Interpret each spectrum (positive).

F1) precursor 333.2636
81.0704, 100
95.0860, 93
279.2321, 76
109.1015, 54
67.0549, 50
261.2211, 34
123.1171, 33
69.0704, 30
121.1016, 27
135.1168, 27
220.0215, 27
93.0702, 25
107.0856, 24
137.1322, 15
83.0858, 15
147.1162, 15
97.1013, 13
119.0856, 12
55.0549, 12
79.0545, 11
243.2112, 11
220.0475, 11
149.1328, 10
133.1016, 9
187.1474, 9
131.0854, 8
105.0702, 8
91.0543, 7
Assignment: Likely formula C18H36O5 ([M+H]+, ion C18H37O5+). Likely class: Fatty Acyls. Eluted at 4.0 min.
Structure candidates for C18H36O5 [M+H]+, most likely first: CCCCCC(O)C(O)CC(O)CCCCCCCCC(=O)O (in silico), p=5% | 9,10,13-trihydroxystearic acid, CCCCCC(O)CCC(O)C(O)CCCCCCCC(=O)O, p=4% | 9,12,13-trihydroxyoctadecanoic acid, CCCCCC(O)C(O)CCC(O)CCCCCCCC(=O)O (in silico), p=3% | none of these, p=88%
Peaks: 279.2321 C18H31O2+ loss of 3 H2O | 261.2211 C18H29O+ loss of H8O4 | 243.2112 C18H27+ loss of H10O5 | 149.1328 C11H17+ | 147.1162 C11H15+ | 137.1322 C10H17+ | 135.1168 C10H15+ | 133.1016 C10H13+ | 131.0854 C10H11+ | 123.1171 C9H15+ | 121.1016 C9H13+ | 119.0856 C9H11+ | 109.1015 C8H13+ | 107.0856 C8H11+ | 105.0702 C8H9+ | 97.1013 C7H13+ | 95.0860 C7H11+ | 93.0702 C7H9+ | 91.0543 C7H7+ | 83.0858 C6H11+ | 81.0704 C6H9+ | 79.0545 C6H7+ | 69.0704 C5H9+ | 67.0549 C5H7+ | 55.0549 C4H7+

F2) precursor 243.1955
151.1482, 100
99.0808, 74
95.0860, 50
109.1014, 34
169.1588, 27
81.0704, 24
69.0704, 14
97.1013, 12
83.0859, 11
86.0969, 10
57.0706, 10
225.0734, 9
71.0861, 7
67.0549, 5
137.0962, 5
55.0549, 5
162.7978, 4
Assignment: The ion is C14H27O3+. Eluted at 4.4 min.
Peaks: 169.1588 C11H21O+ loss of C3H6O2 | 151.1482 C11H19+ loss of C3H8O3 | 109.1014 C8H13+ | 99.0808 C6H11O+ | 97.1013 C7H13+ | 95.0860 C7H11+ | 83.0859 C6H11+ | 81.0704 C6H9+ | 71.0861 C5H11+ | 69.0704 C5H9+ | 67.0549 C5H7+ | 57.0706 C4H9+ | 55.0549 C4H7+

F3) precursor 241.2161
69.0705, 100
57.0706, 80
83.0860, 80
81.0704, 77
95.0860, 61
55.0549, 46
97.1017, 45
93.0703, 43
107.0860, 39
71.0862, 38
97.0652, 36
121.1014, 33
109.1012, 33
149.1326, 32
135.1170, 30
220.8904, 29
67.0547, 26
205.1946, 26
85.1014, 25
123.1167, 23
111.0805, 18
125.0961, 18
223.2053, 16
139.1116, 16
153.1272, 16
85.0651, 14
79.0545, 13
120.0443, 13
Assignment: The ion is C15H29O2+. Eluted at 4.4 min.
Peaks: 223.2053 C15H27O+ loss of H2O | 205.1946 C15H25+ loss of 2 H2O | 153.1272 C10H17O+ loss of C5H12O | 139.1116 C9H15O+ | 125.0961 C8H13O+ | 123.1167 C9H15+ | 121.1014 C9H13+ | 111.0805 C7H11O+ | 109.1012 C8H13+ | 107.0860 C8H11+ | 97.1017 C7H13+ | 97.0652 C6H9O+ | 95.0860 C7H11+ | 93.0703 C7H9+ | 85.1014 C6H13+ | 85.0651 C5H9O+ | 83.0860 C6H11+ | 81.0704 C6H9+ | 79.0545 C6H7+ | 71.0862 C5H11+ | 69.0705 C5H9+ | 67.0547 C5H7+ | 57.0706 C4H9+ | 55.0549 C4H7+

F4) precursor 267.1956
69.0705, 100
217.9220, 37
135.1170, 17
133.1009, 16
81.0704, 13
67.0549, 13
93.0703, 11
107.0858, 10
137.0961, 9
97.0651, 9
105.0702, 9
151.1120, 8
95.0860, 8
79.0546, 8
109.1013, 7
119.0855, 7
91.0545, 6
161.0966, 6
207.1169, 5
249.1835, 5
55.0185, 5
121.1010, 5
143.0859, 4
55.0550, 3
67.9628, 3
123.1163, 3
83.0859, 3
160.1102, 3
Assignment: The ion is C16H27O3+. Eluted at 4.2 min.
Peaks: 151.1120 C10H15O+ | 137.0961 C9H13O+ | 135.1170 C10H15+ | 133.1009 C10H13+ | 121.1010 C9H13+ | 119.0855 C9H11+ | 109.1013 C8H13+ | 107.0858 C8H11+ | 105.0702 C8H9+ | 97.0651 C6H9O+ | 95.0860 C7H11+ | 93.0703 C7H9+ | 91.0545 C7H7+ | 81.0704 C6H9+ | 79.0546 C6H7+ | 69.0705 C5H9+ | 67.0549 C5H7+ | 55.0185 C3H3O+

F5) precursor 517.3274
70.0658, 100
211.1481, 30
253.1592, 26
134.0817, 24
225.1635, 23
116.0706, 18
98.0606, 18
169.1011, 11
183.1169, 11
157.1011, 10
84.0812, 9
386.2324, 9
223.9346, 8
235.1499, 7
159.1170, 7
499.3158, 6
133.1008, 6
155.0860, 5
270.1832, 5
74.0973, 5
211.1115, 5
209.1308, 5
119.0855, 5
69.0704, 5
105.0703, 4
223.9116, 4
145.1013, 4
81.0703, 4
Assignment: Tentative composition C29H45N2O6+. Another ion of the same compound would help confirm this. Eluted at 4.4 min.
Peaks: 386.2324 C23H32NO4+ | 253.1592 C18H21O+ | 225.1635 C17H21+ | 211.1481 C16H19+ | 211.1115 C15H15O+ | 183.1169 C14H15+ | 169.1011 C13H13+ | 159.1170 C12H15+ | 157.1011 C12H13+ | 155.0860 C12H11+ | 145.1013 C11H13+ | 134.0817 C5H12NO3+ | 133.1008 C10H13+ | 119.0855 C9H11+ | 116.0706 C5H10NO2+ | 105.0703 C8H9+ | 98.0606 C5H8NO+ | 84.0812 C5H10N+ | 81.0703 C6H9+ | 74.0973 C4H12N+ | 70.0658 C4H8N+ | 69.0704 C5H9+

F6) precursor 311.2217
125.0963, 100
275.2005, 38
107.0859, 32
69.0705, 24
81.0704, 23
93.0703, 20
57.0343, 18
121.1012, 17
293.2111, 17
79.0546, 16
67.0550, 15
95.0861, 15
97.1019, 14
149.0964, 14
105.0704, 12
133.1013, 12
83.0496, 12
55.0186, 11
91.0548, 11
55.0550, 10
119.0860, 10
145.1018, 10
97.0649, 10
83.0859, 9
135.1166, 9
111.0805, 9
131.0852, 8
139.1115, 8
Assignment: The ion is C18H31O4+. Likely class: Fatty Acyls. Eluted at 4.0 min.
Peaks: 293.2111 C18H29O3+ loss of H2O | 275.2005 C18H27O2+ loss of 2 H2O | 149.0964 C10H13O+ | 145.1018 C11H13+ | 139.1115 C9H15O+ | 135.1166 C10H15+ | 133.1013 C10H13+ | 131.0852 C10H11+ | 125.0963 C8H13O+ | 121.1012 C9H13+ | 119.0860 C9H11+ | 111.0805 C7H11O+ | 107.0859 C8H11+ | 105.0704 C8H9+ | 97.1019 C7H13+ | 97.0649 C6H9O+ | 95.0861 C7H11+ | 93.0703 C7H9+ | 91.0548 C7H7+ | 83.0859 C6H11+ | 83.0496 C5H7O+ | 81.0704 C6H9+ | 79.0546 C6H7+ | 69.0705 C5H9+ | 67.0550 C5H7+ | 57.0343 C3H5O+ | 55.0550 C4H7+ | 55.0186 C3H3O+

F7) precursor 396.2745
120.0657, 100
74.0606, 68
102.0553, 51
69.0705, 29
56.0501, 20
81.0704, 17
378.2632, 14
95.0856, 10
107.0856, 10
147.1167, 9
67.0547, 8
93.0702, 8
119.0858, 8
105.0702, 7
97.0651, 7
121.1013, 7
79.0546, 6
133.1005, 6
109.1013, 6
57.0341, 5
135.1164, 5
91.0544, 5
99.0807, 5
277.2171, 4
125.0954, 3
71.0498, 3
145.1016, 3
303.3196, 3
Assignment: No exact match. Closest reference: FA 18:3 amide of threonine ([M+H]+ 380.2795), shifted by +15.9949 (+O). 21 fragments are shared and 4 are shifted. Formula C22H37NO5, [M+H]+. Most simply an extra oxygen (hydroxylated or oxidized form), position undetermined. The link is tentative. Eluted at 4.2 min.
Peaks: 277.2171 C18H29O2+ | 147.1167 C11H15+ | 145.1016 C11H13+ | 135.1164 C10H15+ | 133.1005 C10H13+ | 125.0954 C8H13O+ | 121.1013 C9H13+ | 120.0657 C4H10NO3+ | 119.0858 C9H11+ | 109.1013 C8H13+ | 107.0856 C8H11+ | 105.0702 C8H9+ | 102.0553 C4H8NO2+ | 99.0807 C6H11O+ | 97.0651 C6H9O+ | 95.0856 C7H11+ | 93.0702 C7H9+ | 91.0544 C7H7+ | 81.0704 C6H9+ | 79.0546 C6H7+ | 74.0606 C3H8NO+ | 71.0498 C4H7O+ | 69.0705 C5H9+ | 67.0547 C5H7+ | 56.0501 C3H6N+

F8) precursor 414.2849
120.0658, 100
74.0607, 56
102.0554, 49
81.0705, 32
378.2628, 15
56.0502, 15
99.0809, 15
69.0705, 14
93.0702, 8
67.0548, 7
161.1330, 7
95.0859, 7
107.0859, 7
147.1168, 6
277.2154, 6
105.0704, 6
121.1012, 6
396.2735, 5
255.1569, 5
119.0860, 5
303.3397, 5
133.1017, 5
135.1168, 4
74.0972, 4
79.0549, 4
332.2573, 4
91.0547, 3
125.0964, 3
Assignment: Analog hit: FA 18:3 amide of threonine | [M+H]+ | delta +34.0055 | +H2O2. (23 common, 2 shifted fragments) Ion C22H40NO6+, neutral C22H39NO6. The formula is firmer than the structure. Eluted at 4.4 min.
Peaks: 161.1330 C12H17+ | 147.1168 C11H15+ | 135.1168 C10H15+ | 133.1017 C10H13+ | 121.1012 C9H13+ | 120.0658 C4H10NO3+ | 119.0860 C9H11+ | 107.0859 C8H11+ | 105.0704 C8H9+ | 102.0554 C4H8NO2+ | 95.0859 C7H11+ | 93.0702 C7H9+ | 91.0547 C7H7+ | 81.0705 C6H9+ | 79.0549 C6H7+ | 74.0607 C3H8NO+ | 69.0705 C5H9+ | 67.0548 C5H7+ | 56.0502 C3H6N+

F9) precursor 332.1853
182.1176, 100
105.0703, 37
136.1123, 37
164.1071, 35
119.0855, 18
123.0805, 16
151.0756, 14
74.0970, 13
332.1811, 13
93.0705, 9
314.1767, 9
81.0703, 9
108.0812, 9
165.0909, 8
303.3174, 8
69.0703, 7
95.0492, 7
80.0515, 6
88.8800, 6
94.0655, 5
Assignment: The ion is C19H26NO4+. Eluted at 4.2 min.
Peaks: 314.1767 C19H24NO3+ loss of H2O | 182.1176 C10H16NO2+ | 165.0909 C10H13O2+ | 164.1071 C10H14NO+ | 151.0756 C9H11O2+ | 136.1123 C9H14N+ | 123.0805 C8H11O+ | 119.0855 C9H11+ | 108.0812 C7H10N+ | 105.0703 C8H9+ | 95.0492 C6H7O+ | 94.0655 C6H8N+ | 93.0705 C7H9+ | 81.0703 C6H9+ | 74.0970 C4H12N+ | 69.0703 C5H9+

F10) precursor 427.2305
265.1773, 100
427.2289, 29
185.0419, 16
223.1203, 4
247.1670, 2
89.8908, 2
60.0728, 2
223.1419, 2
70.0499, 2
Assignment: Likely formula C20H36O8 ([M+Na]+, ion C20H36NaO8+). Likely class: Fatty Acyls. Eluted at 4.3 min.
Peaks: 427.2289 C20H36NaO8+ (precursor) | 265.1773 C14H26NaO3+ | 185.0419 C6H10NaO5+

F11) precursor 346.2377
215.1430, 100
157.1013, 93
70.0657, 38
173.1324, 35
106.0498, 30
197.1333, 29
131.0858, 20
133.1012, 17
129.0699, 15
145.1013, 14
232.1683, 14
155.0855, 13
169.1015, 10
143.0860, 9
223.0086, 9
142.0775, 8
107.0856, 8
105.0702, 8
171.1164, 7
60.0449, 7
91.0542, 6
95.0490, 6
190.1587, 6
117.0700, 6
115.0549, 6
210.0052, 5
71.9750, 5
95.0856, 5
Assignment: The ion is C21H32NO3+. Eluted at 4.5 min.
Peaks: 215.1430 C15H19O+ | 197.1333 C15H17+ | 190.1587 C13H20N+ | 173.1324 C13H17+ | 171.1164 C13H15+ | 169.1015 C13H13+ | 157.1013 C12H13+ | 155.0855 C12H11+ | 145.1013 C11H13+ | 143.0860 C11H11+ | 133.1012 C10H13+ | 131.0858 C10H11+ | 129.0699 C10H9+ | 117.0700 C9H9+ | 115.0549 C9H7+ | 107.0856 C8H11+ | 106.0498 C3H8NO3+ | 105.0702 C8H9+ | 95.0856 C7H11+ | 95.0490 C6H7O+ | 91.0542 C7H7+ | 70.0657 C4H8N+ | 60.0449 C2H6NO+

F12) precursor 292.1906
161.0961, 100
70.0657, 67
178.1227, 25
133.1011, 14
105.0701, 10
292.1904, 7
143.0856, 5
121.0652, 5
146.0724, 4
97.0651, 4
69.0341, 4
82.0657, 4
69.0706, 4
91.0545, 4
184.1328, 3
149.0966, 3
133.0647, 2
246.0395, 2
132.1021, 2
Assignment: Likely formula C17H25NO3 ([M+H]+, ion C17H26NO3+). Eluted at 4.1 min.
Peaks: 292.1904 C17H26NO3+ (precursor) | 178.1227 C11H16NO+ | 161.0961 C11H13O+ | 143.0856 C11H11+ | 133.1011 C10H13+ | 121.0652 C8H9O+ | 105.0701 C8H9+ | 97.0651 C6H9O+ | 82.0657 C5H8N+ | 70.0657 C4H8N+ | 69.0341 C4H5O+

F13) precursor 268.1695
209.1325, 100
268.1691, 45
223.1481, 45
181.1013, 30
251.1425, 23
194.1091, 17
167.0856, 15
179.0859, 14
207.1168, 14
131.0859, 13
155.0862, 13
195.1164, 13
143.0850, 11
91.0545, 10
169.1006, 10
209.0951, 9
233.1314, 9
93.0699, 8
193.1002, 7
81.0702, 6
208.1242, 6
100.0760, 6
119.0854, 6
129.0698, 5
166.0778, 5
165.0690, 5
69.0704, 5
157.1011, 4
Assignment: The ion is C18H22NO+. Eluted at 4.4 min.
Peaks: 268.1691 C18H22NO+ (precursor) | 223.1481 C17H19+ loss of CH3NO | 209.1325 C16H17+ loss of C2H5NO | 207.1168 C16H15+ loss of C2H7NO | 195.1164 C15H15+ loss of C3H7NO | 194.1091 C15H14+• | 181.1013 C14H13+ loss of C4H9NO | 179.0859 C14H11+ loss of C4H11NO | 169.1006 C13H13+ loss of C5H9NO | 167.0856 C13H11+ | 157.1011 C12H13+ | 155.0862 C12H11+ | 143.0850 C11H11+ | 131.0859 C10H11+ | 129.0698 C10H9+ | 119.0854 C9H11+ | 100.0760 C5H10NO+ | 93.0699 C7H9+ | 91.0545 C7H7+ | 81.0702 C6H9+ | 69.0704 C5H9+

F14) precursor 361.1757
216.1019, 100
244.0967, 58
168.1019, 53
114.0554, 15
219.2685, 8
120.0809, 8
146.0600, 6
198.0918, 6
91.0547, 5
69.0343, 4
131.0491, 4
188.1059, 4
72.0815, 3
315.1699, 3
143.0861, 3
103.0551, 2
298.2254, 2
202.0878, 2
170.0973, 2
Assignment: C19H25N2O5+ fits the precursor and fragments; [M+H]+ of C19H24N2O5. Structure not assigned. Eluted at 4.0 min.
Peaks: 244.0967 C14H14NO3+ | 216.1019 C13H14NO2+ | 198.0918 C13H12NO+ | 168.1019 C9H14NO2+ | 146.0600 C9H8NO+ | 131.0491 C9H7O+ | 120.0809 C8H10N+ | 114.0554 C5H8NO2+ | 91.0547 C7H7+ | 69.0343 C4H5O+

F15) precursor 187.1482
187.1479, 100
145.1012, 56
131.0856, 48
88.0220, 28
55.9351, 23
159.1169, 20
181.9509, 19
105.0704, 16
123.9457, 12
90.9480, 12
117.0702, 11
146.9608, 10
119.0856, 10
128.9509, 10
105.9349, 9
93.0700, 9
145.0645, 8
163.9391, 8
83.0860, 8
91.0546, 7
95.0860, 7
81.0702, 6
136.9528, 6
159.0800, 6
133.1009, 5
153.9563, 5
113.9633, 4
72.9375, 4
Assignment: The ion is C14H19+. Eluted at 4.5 min.
Peaks: 187.1479 C14H19+ (precursor) | 159.1169 C12H15+ loss of C2H4 | 145.1012 C11H13+ loss of C3H6 | 133.1009 C10H13+ loss of C4H6 | 131.0856 C10H11+ loss of C4H8 | 119.0856 C9H11+ loss of C5H8 | 117.0702 C9H9+ loss of C5H10 | 105.0704 C8H9+ loss of C6H10 | 95.0860 C7H11+ loss of C7H8 | 93.0700 C7H9+ loss of C7H10 | 91.0546 C7H7+ loss of C7H12 | 83.0860 C6H11+ | 81.0702 C6H9+

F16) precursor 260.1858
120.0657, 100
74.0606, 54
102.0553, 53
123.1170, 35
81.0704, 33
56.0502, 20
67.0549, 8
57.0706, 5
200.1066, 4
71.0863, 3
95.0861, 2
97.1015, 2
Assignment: The ion is C13H26NO4+. Likely class: Carboxylic acids and derivatives. Eluted at 4.0 min.
Peaks: 123.1170 C9H15+ | 120.0657 C4H10NO3+ | 102.0553 C4H8NO2+ | 81.0704 C6H9+ | 74.0606 C3H8NO+ | 67.0549 C5H7+ | 57.0706 C4H9+ | 56.0502 C3H6N+

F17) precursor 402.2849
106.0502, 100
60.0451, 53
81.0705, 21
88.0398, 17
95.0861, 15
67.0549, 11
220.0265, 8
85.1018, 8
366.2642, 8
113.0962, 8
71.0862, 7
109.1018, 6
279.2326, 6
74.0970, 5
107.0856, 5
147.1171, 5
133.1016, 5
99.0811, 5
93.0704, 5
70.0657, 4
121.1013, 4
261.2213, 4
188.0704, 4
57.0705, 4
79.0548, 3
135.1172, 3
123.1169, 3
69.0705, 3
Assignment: Likely formula C21H39NO6 ([M+H]+, ion C21H40NO6+). Likely class: Carboxylic acids and derivatives. Eluted at 4.4 min.
Peaks: 366.2642 C21H36NO4+ loss of 2 H2O | 279.2326 C18H31O2+ | 147.1171 C11H15+ | 133.1016 C10H13+ | 113.0962 C7H13O+ | 109.1018 C8H13+ | 107.0856 C8H11+ | 106.0502 C3H8NO3+ | 99.0811 C6H11O+ | 95.0861 C7H11+ | 93.0704 C7H9+ | 88.0398 C3H6NO2+ | 85.1018 C6H13+ | 81.0705 C6H9+ | 74.0970 C4H12N+ | 71.0862 C5H11+ | 70.0657 C4H8N+ | 67.0549 C5H7+ | 60.0451 C2H6NO+

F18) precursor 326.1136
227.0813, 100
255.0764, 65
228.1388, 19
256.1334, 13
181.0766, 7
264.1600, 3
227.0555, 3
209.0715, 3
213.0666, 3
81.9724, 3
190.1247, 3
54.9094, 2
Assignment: Likely formula C17H15N3O4 ([M+H]+, ion C17H16N3O4+). Likely class: Harmala alkaloids. Eluted at 4.3 min.
Structure candidates for C17H15N3O4 [M+H]+, most likely first: CC(=O)c1nc(C(=O)NC(C)C(=O)O)cc2c1[nH]c1ccccc12 (in silico), p=21% | none of these, p=79%
Peaks: 255.0764 C14H11N2O3+ loss of C3H5NO | 227.0813 C13H11N2O2+ loss of C4H5NO2 | 181.0766 C12H9N2+

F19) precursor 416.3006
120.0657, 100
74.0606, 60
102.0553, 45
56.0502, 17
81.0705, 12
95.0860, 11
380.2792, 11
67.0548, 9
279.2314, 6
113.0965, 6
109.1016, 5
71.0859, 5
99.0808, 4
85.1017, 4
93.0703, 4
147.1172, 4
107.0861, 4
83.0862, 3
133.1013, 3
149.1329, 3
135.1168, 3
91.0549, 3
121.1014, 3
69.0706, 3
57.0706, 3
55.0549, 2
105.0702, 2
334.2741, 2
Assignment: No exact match. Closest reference: 3-hydroxyhexadecanoyl homoserine, CCCCCCCCCCCCCC(O)CC(=O)NC(CCO)C(=O)O ([M+H]+ 374.2901), shifted by +42.0106 (+C2H2O). 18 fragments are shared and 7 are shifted. Ion C22H42NO6+, neutral C22H41NO6. Treat the relationship as a lead only. Eluted at 4.5 min.
Peaks: 149.1329 C11H17+ | 135.1168 C10H15+ | 121.1014 C9H13+ | 120.0657 C4H10NO3+ | 113.0965 C7H13O+ | 109.1016 C8H13+ | 107.0861 C8H11+ | 102.0553 C4H8NO2+ | 99.0808 C6H11O+ | 95.0860 C7H11+ | 93.0703 C7H9+ | 85.1017 C6H13+ | 83.0862 C6H11+ | 81.0705 C6H9+ | 74.0606 C3H8NO+ | 71.0859 C5H11+ | 69.0706 C5H9+ | 67.0548 C5H7+ | 57.0706 C4H9+ | 56.0502 C3H6N+ | 55.0549 C4H7+

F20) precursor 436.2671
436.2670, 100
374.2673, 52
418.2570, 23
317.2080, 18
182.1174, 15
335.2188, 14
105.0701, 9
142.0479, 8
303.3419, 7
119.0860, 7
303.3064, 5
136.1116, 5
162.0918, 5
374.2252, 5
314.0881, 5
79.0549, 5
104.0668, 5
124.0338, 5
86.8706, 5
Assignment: Likely formula C22H39NO6 ([M+Na]+, ion C22H39NNaO6+). Eluted at 4.4 min.
Peaks: 436.2670 C22H39NNaO6+ (precursor) | 418.2570 C22H37NNaO5+ loss of H2O | 374.2673 C21H37NNaO3+ loss of CH2O3 | 182.1174 C10H16NO2+ | 162.0918 C10H12NO+ | 142.0479 C4H9NNaO3+ | 136.1116 C9H14N+ | 119.0860 C9H11+ | 105.0701 C8H9+ | 79.0549 C6H7+

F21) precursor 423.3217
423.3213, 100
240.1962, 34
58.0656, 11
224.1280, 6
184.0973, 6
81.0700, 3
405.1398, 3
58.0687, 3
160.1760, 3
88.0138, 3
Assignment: Likely formula C24H42N2O4 ([M+H]+, ion C24H43N2O4+). Likely class: Carboxylic acids and derivatives. Eluted at 4.1 min.
Structure candidates for C24H42N2O4 [M+H]+, most likely first: CC1(C)CC2(CC(C)(C)N1)OC1(CCCCCCCCCCC1)N(CC(=O)O)C2=O (in silico), p=15% | none of these, p=85%
Peaks: 423.3213 C24H43N2O4+ (precursor) | 240.1962 C14H26NO2+ | 224.1280 C12H18NO3+ | 184.0973 C9H14NO3+ | 81.0700 C6H9+ | 58.0656 C3H8N+

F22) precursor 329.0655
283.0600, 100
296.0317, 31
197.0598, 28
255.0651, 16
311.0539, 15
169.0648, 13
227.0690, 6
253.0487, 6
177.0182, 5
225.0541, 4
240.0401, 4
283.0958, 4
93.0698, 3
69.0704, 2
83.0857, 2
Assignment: Likely formula C17H12O7 ([M+H]+, ion C17H13O7+). Eluted at 4.1 min.
Peaks: 283.0600 C16H11O5+ loss of CH2O2 | 255.0651 C15H11O4+ loss of C2H2O3 | 197.0598 C13H9O2+ | 177.0182 C9H5O4+ | 169.0648 C12H9O+

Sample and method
Organisms in the study include: Botrytis cinerea, Bacillus subtilis
Mass spectrometer: Q Exactive HF
Sample: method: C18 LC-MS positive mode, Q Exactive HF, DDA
Project: Botrytis-Bacillus - Interaction
